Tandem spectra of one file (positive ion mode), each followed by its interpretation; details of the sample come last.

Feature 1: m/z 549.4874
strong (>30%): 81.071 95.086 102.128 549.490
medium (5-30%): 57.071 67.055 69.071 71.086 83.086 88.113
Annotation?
C35H65O4+; most likely C35H66O5 as [M+H-H2O]+. No structure assigned. Retention time: 16.5 min.
Fragment ions: 549.490 = C35H65O4+ precursor | 95.086 = C7H11+ | 83.086 = C6H11+ | 81.071 = C6H9+ | 71.086 = C5H11+ | 69.071 = C5H9+ | 67.055 = C5H7+ | 57.071 = C4H9+

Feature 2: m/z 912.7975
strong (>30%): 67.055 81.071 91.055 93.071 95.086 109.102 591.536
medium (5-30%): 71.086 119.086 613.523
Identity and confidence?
triacylglycerol; TG 55:5; C58H102O6; [M+NH4]+. Retention time: 16.5 min.
Fragment ions: 613.523 = C40H69O4+ | 591.536 = C38H71O4+ | 119.086 = C9H11+ | 109.102 = C8H13+ | 95.086 = C7H11+ | 93.071 = C7H9+ | 91.055 = C7H7+ | 81.071 = C6H9+ | 71.086 = C5H11+ | 67.055 = C5H7+

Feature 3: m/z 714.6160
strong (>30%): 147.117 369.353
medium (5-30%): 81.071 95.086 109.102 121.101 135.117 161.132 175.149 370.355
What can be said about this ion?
[M+NH4]+ of CE 22:6, C49H76O2 (rule-based lipid annotation). Retention time: 16.5 min.
Fragment ions: 369.353 = C27H45+ | 175.149 = C13H19+ | 161.132 = C12H17+ | 147.117 = C11H15+ | 135.117 = C10H15+ | 121.101 = C9H13+ | 109.102 = C8H13+ | 95.086 = C7H11+ | 81.071 = C6H9+

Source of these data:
Organism: Homo sapiens
Instrument: Q-Exactive
Preparation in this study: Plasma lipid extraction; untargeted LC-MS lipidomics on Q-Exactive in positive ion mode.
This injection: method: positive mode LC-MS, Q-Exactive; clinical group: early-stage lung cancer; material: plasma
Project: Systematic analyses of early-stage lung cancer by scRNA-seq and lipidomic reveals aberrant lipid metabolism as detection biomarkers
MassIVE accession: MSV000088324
